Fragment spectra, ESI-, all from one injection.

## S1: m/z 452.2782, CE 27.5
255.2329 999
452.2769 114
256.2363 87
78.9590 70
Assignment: Lipid: LPE 16:0 (C21H44NO7P, [M-H]-).
Peak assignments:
- m/z 78.9590 O3P-
- m/z 255.2329 C16H31O2-
- m/z 452.2769 C21H43NO7P- precursor

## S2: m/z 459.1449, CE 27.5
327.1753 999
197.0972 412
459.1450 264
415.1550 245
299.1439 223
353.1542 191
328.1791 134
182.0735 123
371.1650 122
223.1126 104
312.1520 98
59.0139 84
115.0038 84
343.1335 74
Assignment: Ion C27H23O7-, likely [M-H]- of C27H24O7; structure open.
Peak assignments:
- m/z 59.0139 C2H3O2-
- m/z 115.0038 C4H3O4-
- m/z 182.0735 C13H10O-•
- m/z 197.0972 C14H13O-
- m/z 223.1126 C16H15O-
- m/z 299.1439 C22H19O-
- m/z 327.1753 C24H23O-
- m/z 371.1650 C25H23O3- (loss of C2O4)
- m/z 415.1550 C26H23O5- (loss of CO2)
- m/z 459.1450 C27H23O7- precursor

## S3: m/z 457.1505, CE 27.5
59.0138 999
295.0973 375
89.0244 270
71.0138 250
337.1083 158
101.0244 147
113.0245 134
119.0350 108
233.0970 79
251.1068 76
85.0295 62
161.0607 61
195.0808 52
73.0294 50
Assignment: Ion C24H25O9-, likely [M-H]- of C24H26O9; structure open.
Peak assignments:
- m/z 59.0138 C2H3O2-
- m/z 71.0138 C3H3O2-
- m/z 73.0294 C3H5O2-
- m/z 85.0295 C4H5O2-
- m/z 89.0244 C3H5O3-
- m/z 101.0244 C4H5O3-
- m/z 113.0245 C5H5O3-
- m/z 119.0350 C4H7O4-
- m/z 161.0607 C10H9O2-
- m/z 233.0970 C17H13O-
- m/z 337.1083 C20H17O5-

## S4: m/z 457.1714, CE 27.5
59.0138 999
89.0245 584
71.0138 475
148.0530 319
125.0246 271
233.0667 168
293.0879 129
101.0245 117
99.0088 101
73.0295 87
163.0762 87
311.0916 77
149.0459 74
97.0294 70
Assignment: Ion C21H29O11-, likely [M-H]- of C21H30O11; structure open. Likely class: Organooxygen compounds.
Ranked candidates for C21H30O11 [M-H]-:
- 2-Methoxy-4-allylphenyl 6-O-apio-furanosyl-glucopyranoside, C=CCc1ccc(OC2OC(COC3OCC(O)(CO)C3O)C(O)C(O)C2O)c(OC)c1: 46%
- Gein, C=CCc1ccc(OC2OC(COC3OCC(O)C(O)C3O)C(O)C(O)C2O)c(OC)c1: 5%
- none of these: 49%
Peak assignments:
- m/z 59.0138 C2H3O2-
- m/z 71.0138 C3H3O2-
- m/z 73.0295 C3H5O2-
- m/z 89.0245 C3H5O3-
- m/z 97.0294 C5H5O2-
- m/z 99.0088 C4H3O3-
- m/z 101.0245 C4H5O3-
- m/z 125.0246 C6H5O3-
- m/z 148.0530 C9H8O2-•
- m/z 149.0459 C5H9O5-
- m/z 163.0762 C10H11O2-
- m/z 233.0667 C9H13O7-
- m/z 293.0879 C11H17O9-

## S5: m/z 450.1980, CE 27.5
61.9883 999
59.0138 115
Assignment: Precursor ion composition C19H32NO11-; no structure assigned.
Peak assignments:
- m/z 59.0138 C2H3O2-

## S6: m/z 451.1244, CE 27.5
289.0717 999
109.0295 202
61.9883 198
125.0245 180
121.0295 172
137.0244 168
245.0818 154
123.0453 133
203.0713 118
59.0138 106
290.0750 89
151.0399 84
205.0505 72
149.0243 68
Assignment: The ion is C21H23O11-. Likely class: Flavonoids.
Peak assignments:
- m/z 59.0138 C2H3O2-
- m/z 109.0295 C6H5O2-
- m/z 121.0295 C7H5O2-
- m/z 123.0453 C7H7O2-
- m/z 125.0245 C6H5O3-
- m/z 137.0244 C7H5O3-
- m/z 149.0243 C8H5O3-
- m/z 151.0399 C8H7O3-
- m/z 203.0713 C12H11O3-
- m/z 205.0505 C11H9O4-
- m/z 245.0818 C14H13O4-
- m/z 289.0717 C15H13O6-

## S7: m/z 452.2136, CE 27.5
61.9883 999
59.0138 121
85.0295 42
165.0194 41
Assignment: Precursor ion composition C19H34NO11-; no structure assigned.
Peak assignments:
- m/z 59.0138 C2H3O2-
- m/z 85.0295 C4H5O2-
- m/z 165.0194 C8H5O4-

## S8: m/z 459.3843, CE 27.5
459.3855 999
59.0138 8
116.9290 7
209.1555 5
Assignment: The ion is C30H51O3-.
Peak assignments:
- m/z 59.0138 C2H3O2-
- m/z 209.1555 C13H21O2-
- m/z 459.3855 C30H51O3- precursor

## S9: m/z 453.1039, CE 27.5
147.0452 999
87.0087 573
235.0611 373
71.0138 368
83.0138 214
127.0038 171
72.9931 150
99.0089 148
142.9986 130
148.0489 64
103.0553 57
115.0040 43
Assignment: Ion C20H21O12-, likely [M-H]- of C20H22O12; structure open.
Peak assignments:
- m/z 71.0138 C3H3O2-
- m/z 72.9931 C2HO3-
- m/z 83.0138 C4H3O2-
- m/z 87.0087 C3H3O3-
- m/z 99.0089 C4H3O3-
- m/z 103.0553 C8H7-
- m/z 115.0040 C4H3O4-
- m/z 127.0038 C5H3O4-
- m/z 142.9986 C5H3O5-
- m/z 147.0452 C9H7O2-
- m/z 235.0611 C12H11O5-

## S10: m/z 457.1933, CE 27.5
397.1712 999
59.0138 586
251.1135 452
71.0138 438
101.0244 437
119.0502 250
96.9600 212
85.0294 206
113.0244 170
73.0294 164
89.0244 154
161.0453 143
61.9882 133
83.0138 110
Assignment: The ion is C18H33O13-.
Peak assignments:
- m/z 59.0138 C2H3O2-
- m/z 71.0138 C3H3O2-
- m/z 73.0294 C3H5O2-
- m/z 83.0138 C4H3O2-
- m/z 85.0294 C4H5O2-
- m/z 89.0244 C3H5O3-
- m/z 101.0244 C4H5O3-
- m/z 113.0244 C5H5O3-
- m/z 119.0502 C8H7O-
- m/z 161.0453 C6H9O5-
- m/z 251.1135 C10H19O7-
- m/z 397.1712 C16H29O11- (loss of C2H4O2)

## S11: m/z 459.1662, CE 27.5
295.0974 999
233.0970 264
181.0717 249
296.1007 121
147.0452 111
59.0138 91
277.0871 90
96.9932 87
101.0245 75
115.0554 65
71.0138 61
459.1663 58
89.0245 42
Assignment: Ion C24H27O9-, likely [M-H]- of C24H28O9; structure open.
Peak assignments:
- m/z 59.0138 C2H3O2-
- m/z 71.0138 C3H3O2-
- m/z 89.0245 C3H5O3-
- m/z 96.9932 C4HO3-
- m/z 101.0245 C4H5O3-
- m/z 115.0554 C9H7-
- m/z 147.0452 C9H7O2-
- m/z 181.0717 C6H13O6-
- m/z 233.0970 C17H13O-
- m/z 277.0871 C18H13O3-
- m/z 295.0974 C18H15O4-
- m/z 459.1663 C24H27O9- precursor

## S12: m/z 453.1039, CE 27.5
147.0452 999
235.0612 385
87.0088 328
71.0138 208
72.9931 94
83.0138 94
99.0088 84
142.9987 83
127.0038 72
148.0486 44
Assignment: Ion C20H21O12-, likely [M-H]- of C20H22O12; structure open.
Peak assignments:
- m/z 71.0138 C3H3O2-
- m/z 72.9931 C2HO3-
- m/z 83.0138 C4H3O2-
- m/z 87.0088 C3H3O3-
- m/z 99.0088 C4H3O3-
- m/z 127.0038 C5H3O4-
- m/z 142.9987 C5H3O5-
- m/z 147.0452 C9H7O2-
- m/z 235.0612 C12H11O5-

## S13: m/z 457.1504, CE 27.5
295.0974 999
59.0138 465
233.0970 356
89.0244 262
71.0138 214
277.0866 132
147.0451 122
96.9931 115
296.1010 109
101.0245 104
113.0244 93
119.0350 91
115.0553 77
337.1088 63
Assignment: Ion C24H25O9-, likely [M-H]- of C24H26O9; structure open.
Peak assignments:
- m/z 59.0138 C2H3O2-
- m/z 71.0138 C3H3O2-
- m/z 89.0244 C3H5O3-
- m/z 96.9931 C4HO3-
- m/z 101.0245 C4H5O3-
- m/z 113.0244 C5H5O3-
- m/z 115.0553 C9H7-
- m/z 119.0350 C4H7O4-
- m/z 147.0451 C9H7O2-
- m/z 233.0970 C17H13O-
- m/z 295.0974 C18H15O4-
- m/z 337.1088 C20H17O5-

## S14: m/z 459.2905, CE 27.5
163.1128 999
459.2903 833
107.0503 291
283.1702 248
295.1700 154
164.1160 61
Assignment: Ion C31H39O3-, likely [M-H]- of C31H40O3; structure open. Likely class: Benzene and substituted derivatives.
Ranked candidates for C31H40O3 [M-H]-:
- Cc1cc(Cc2cc(C)cc(C(C)(C)C)c2O)c(O)c(Cc2cc(C)cc(C(C)(C)C)c2O)c1: 48%
- CCCCc1cc(C)cc(Cc2cc(C)cc(Cc3cc(C)cc(CCCC)c3O)c2O)c1O: 5%
- none of these: 47%
Peak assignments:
- m/z 107.0503 C7H7O-
- m/z 163.1128 C11H15O-
- m/z 283.1702 C19H23O2-
- m/z 459.2903 C31H39O3- precursor

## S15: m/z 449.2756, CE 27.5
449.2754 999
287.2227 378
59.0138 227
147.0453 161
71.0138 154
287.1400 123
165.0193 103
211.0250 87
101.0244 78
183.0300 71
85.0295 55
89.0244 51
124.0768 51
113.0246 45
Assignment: Ion C22H41O9-, likely [M-H]- of C22H42O9; structure open.
Ranked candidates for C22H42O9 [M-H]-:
- O=C(O)CCCCCCCCCCCCCC(O)COC1OC(CO)C(O)C(O)C1O (in silico): 5%
- O=C(O)CCCCCCCCC(O)CCCCCCOC1OC(CO)C(O)C(O)C1O (in silico): 3%
- O=C(O)CCCCCCC(O)CCCCCCCCOC1OC(CO)C(O)C(O)C1O (in silico): 3%
- O=C(O)CCCCCCCC(O)CCCCCCCOC1OC(CO)C(O)C(O)C1O (in silico): 3%
- none of these: 86%
Peak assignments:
- m/z 59.0138 C2H3O2-
- m/z 71.0138 C3H3O2-
- m/z 85.0295 C4H5O2-
- m/z 89.0244 C3H5O3-
- m/z 101.0244 C4H5O3-
- m/z 113.0246 C5H5O3-
- m/z 147.0453 C9H7O2-
- m/z 165.0193 C8H5O4-
- m/z 183.0300 C8H7O5-
- m/z 211.0250 C9H7O6-
- m/z 287.2227 C16H31O4-
- m/z 449.2754 C22H41O9- precursor

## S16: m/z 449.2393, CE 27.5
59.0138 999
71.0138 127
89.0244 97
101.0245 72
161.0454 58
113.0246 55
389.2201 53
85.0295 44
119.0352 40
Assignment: The ion is C21H37O10-.
Ranked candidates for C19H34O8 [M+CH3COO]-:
- 7-Megastigmene-3,6,9-triol 9-glucoside, CC(C=CC1(O)C(C)CC(O)CC1(C)C)OC1OC(CO)C(O)C(O)C1O: 9%
- Rehmaionoside B, CC(O)C=CC1(O)C(C)(C)CCCC1(C)OC1OC(CO)C(O)C(O)C1O: 4%
- none of these: 87%
Peak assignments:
- m/z 59.0138 C2H3O2-
- m/z 71.0138 C3H3O2-
- m/z 85.0295 C4H5O2-
- m/z 89.0244 C3H5O3-
- m/z 101.0245 C4H5O3-
- m/z 113.0246 C5H5O3-
- m/z 119.0352 C4H7O4-
- m/z 161.0454 C6H9O5-
- m/z 389.2201 C19H33O8- (loss of C2H4O2)

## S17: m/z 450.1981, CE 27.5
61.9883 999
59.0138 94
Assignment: Formula only (level 4): ion C19H32NO11-; adduct uncertain.
Peak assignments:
- m/z 59.0138 C2H3O2-

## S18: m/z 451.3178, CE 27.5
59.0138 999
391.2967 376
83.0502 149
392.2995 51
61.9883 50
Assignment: Precursor ion composition C25H43N2O5-; no structure assigned.
Peak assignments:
- m/z 59.0138 C2H3O2-
- m/z 83.0502 C5H7O-
- m/z 391.2967 C23H39N2O3- (loss of C2H4O2)

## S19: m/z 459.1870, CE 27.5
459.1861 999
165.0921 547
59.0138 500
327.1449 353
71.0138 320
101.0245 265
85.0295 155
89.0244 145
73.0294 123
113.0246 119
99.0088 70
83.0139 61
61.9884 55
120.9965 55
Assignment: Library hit: CC(CCc1ccc(O)cc1)OC1OC(COC2OCC(O)(CO)C2O)C(O)C(O)C1O; C21H32O11; [M-H]-. Could also be 4-(4-Hydroxyphenyl)-2-butanyl 6-O-[(4xi)-alpha-L-threo-pentofuranosyl]-beta-D-glucopyranoside (CC(CCc1ccc(O)cc1)OC1OC(COC2OC(CO)C(O)C2O)C(O)C(O)C1O). Compound class: Lipids and lipid-like molecules / Fatty Acyls.
Peak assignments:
- m/z 59.0138 C2H3O2-
- m/z 71.0138 C3H3O2-
- m/z 73.0294 C3H5O2-
- m/z 83.0139 C4H3O2-
- m/z 85.0295 C4H5O2-
- m/z 89.0244 C3H5O3-
- m/z 99.0088 C4H3O3-
- m/z 101.0245 C4H5O3-
- m/z 113.0246 C5H5O3-
- m/z 165.0921 C10H13O2-
- m/z 327.1449 C16H23O7-
- m/z 459.1861 C21H31O11- precursor

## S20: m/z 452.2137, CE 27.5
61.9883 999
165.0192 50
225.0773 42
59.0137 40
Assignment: Level 4: C19H34NO11-.
Peak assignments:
- m/z 59.0137 C2H3O2-
- m/z 165.0192 C8H5O4-
- m/z 225.0773 C11H13O5-

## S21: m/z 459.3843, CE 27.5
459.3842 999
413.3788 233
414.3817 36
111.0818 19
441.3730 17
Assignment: The ion is C30H51O3-.
Peak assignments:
- m/z 111.0818 C7H11O-
- m/z 413.3788 C29H49O- (loss of CH2O2)
- m/z 459.3842 C30H51O3- precursor

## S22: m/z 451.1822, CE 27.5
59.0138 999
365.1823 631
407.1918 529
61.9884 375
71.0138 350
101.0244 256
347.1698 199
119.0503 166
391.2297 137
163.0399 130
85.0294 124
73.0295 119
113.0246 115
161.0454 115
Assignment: The ion is C19H31O12-.
Peak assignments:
- m/z 59.0138 C2H3O2-
- m/z 71.0138 C3H3O2-
- m/z 73.0295 C3H5O2-
- m/z 85.0294 C4H5O2-
- m/z 101.0244 C4H5O3-
- m/z 113.0246 C5H5O3-
- m/z 119.0503 C8H7O-
- m/z 161.0454 C6H9O5-
- m/z 163.0399 C9H7O3-
- m/z 365.1823 C16H29O9- (loss of C3H2O3)

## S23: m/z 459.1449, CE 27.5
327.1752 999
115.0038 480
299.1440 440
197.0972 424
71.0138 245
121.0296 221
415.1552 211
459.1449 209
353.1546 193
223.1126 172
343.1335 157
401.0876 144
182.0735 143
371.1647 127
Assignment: Ion C27H23O7-, likely [M-H]- of C27H24O7; structure open.
Peak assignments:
- m/z 71.0138 C3H3O2-
- m/z 115.0038 C4H3O4-
- m/z 121.0296 C7H5O2-
- m/z 182.0735 C13H10O-•
- m/z 197.0972 C14H13O-
- m/z 223.1126 C16H15O-
- m/z 299.1440 C22H19O-
- m/z 327.1752 C24H23O-
- m/z 353.1546 C25H21O2-
- m/z 415.1552 C26H23O5- (loss of CO2)
- m/z 459.1449 C27H23O7- precursor

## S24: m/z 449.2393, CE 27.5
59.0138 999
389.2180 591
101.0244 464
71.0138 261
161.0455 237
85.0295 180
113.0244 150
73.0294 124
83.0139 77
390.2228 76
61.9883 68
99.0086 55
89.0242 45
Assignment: The ion is C21H37O10-.
Ranked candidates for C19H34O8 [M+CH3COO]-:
- 7-Megastigmene-3,6,9-triol 9-glucoside, CC(C=CC1(O)C(C)CC(O)CC1(C)C)OC1OC(CO)C(O)C(O)C1O: 9%
- Rehmaionoside B, CC(O)C=CC1(O)C(C)(C)CCCC1(C)OC1OC(CO)C(O)C(O)C1O: 4%
- none of these: 87%
Peak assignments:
- m/z 59.0138 C2H3O2-
- m/z 71.0138 C3H3O2-
- m/z 73.0294 C3H5O2-
- m/z 83.0139 C4H3O2-
- m/z 85.0295 C4H5O2-
- m/z 89.0242 C3H5O3-
- m/z 99.0086 C4H3O3-
- m/z 101.0244 C4H5O3-
- m/z 113.0244 C5H5O3-
- m/z 161.0455 C6H9O5-
- m/z 389.2180 C19H33O8- (loss of C2H4O2)

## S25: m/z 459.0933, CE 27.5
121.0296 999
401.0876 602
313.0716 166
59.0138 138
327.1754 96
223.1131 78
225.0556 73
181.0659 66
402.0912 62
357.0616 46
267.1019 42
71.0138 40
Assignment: Ion C22H19O11-, likely [M-H]- of C22H20O11; structure open.
Peak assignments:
- m/z 59.0138 C2H3O2-
- m/z 71.0138 C3H3O2-
- m/z 121.0296 C7H5O2-
- m/z 181.0659 C13H9O-
- m/z 223.1131 C16H15O-
- m/z 225.0556 C14H9O3-
- m/z 313.0716 C17H13O6-
- m/z 357.0616 C18H13O8-
- m/z 401.0876 C20H17O9- (loss of C2H2O2)

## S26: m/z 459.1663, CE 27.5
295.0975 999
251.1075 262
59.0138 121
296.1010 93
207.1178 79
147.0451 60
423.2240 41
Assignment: Ion C24H27O9-, likely [M-H]- of C24H28O9; structure open.
Peak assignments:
- m/z 59.0138 C2H3O2-
- m/z 147.0451 C9H7O2-
- m/z 207.1178 C16H15-
- m/z 251.1075 C17H15O2-
- m/z 295.0975 C18H15O4-

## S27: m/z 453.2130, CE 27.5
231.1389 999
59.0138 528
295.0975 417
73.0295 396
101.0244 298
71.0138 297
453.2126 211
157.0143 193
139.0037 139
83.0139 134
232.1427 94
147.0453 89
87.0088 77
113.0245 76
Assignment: Ion C23H33O9-, likely [M-H]- of C23H34O9; structure open.
Peak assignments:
- m/z 59.0138 C2H3O2-
- m/z 71.0138 C3H3O2-
- m/z 73.0295 C3H5O2-
- m/z 83.0139 C4H3O2-
- m/z 87.0088 C3H3O3-
- m/z 101.0244 C4H5O3-
- m/z 113.0245 C5H5O3-
- m/z 147.0453 C9H7O2-
- m/z 157.0143 C6H5O5-
- m/z 231.1389 C15H19O2-
- m/z 453.2126 C23H33O9- precursor

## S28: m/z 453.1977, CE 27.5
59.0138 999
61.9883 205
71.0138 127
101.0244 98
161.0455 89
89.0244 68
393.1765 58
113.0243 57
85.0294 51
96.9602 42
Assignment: Best ion formula, uncertain: C19H33O12-.
Peak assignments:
- m/z 59.0138 C2H3O2-
- m/z 71.0138 C3H3O2-
- m/z 85.0294 C4H5O2-
- m/z 89.0244 C3H5O3-
- m/z 101.0244 C4H5O3-
- m/z 113.0243 C5H5O3-
- m/z 161.0455 C6H9O5-
- m/z 393.1765 C17H29O10- (loss of C2H4O2)

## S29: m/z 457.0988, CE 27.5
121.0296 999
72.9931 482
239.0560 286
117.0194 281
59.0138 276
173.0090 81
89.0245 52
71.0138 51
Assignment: Ion C19H21O13-, likely [M-H]- of C19H22O13; structure open.
Peak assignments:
- m/z 59.0138 C2H3O2-
- m/z 71.0138 C3H3O2-
- m/z 72.9931 C2HO3-
- m/z 89.0245 C3H5O3-
- m/z 117.0194 C4H5O4-
- m/z 121.0296 C7H5O2-
- m/z 173.0090 C6H5O6-
- m/z 239.0560 C11H11O6-

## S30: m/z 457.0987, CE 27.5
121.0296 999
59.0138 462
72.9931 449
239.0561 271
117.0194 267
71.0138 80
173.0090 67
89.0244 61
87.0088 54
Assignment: Ion C19H21O13-, likely [M-H]- of C19H22O13; structure open.
Peak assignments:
- m/z 59.0138 C2H3O2-
- m/z 71.0138 C3H3O2-
- m/z 72.9931 C2HO3-
- m/z 87.0088 C3H3O3-
- m/z 89.0244 C3H5O3-
- m/z 117.0194 C4H5O4-
- m/z 121.0296 C7H5O2-
- m/z 173.0090 C6H5O6-
- m/z 239.0561 C11H11O6-

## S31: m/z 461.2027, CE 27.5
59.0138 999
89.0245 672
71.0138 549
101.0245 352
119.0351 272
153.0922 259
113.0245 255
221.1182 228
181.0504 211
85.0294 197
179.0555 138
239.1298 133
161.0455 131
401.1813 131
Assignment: The ion is C21H33O11-.
Peak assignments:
- m/z 59.0138 C2H3O2-
- m/z 71.0138 C3H3O2-
- m/z 85.0294 C4H5O2-
- m/z 89.0245 C3H5O3-
- m/z 101.0245 C4H5O3-
- m/z 113.0245 C5H5O3-
- m/z 119.0351 C4H7O4-
- m/z 153.0922 C9H13O2-
- m/z 161.0455 C6H9O5-
- m/z 181.0504 C9H9O4-
- m/z 221.1182 C13H17O3-
- m/z 239.1298 C13H19O4-

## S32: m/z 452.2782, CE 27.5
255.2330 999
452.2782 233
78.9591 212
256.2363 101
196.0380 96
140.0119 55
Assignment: Fragments are those of a lysophosphatidylethanolamine. Mass fits LPE 16:0, C21H44NO7P, as [M-H]-.
Peak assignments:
- m/z 78.9591 O3P-
- m/z 140.0119 C2H7NO4P-
- m/z 196.0380 C5H11NO5P-
- m/z 255.2330 C16H31O2-
- m/z 452.2782 C21H43NO7P- precursor

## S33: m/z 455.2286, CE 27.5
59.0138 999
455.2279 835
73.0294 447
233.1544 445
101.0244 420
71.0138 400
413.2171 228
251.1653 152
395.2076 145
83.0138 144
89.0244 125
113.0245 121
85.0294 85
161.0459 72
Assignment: The ion is C23H35O9-.
Peak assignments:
- m/z 59.0138 C2H3O2-
- m/z 71.0138 C3H3O2-
- m/z 73.0294 C3H5O2-
- m/z 83.0138 C4H3O2-
- m/z 85.0294 C4H5O2-
- m/z 89.0244 C3H5O3-
- m/z 101.0244 C4H5O3-
- m/z 113.0245 C5H5O3-
- m/z 161.0459 C6H9O5-
- m/z 251.1653 C15H23O3-
- m/z 395.2076 C21H31O7- (loss of C2H4O2)
- m/z 455.2279 C23H35O9- precursor

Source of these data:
Source given for the study: Euonymus alatus
Mass spectrometer: Q Exactive
Project: Reference metabolome of Euonymus alatus, several tissues, redundant spectra removed
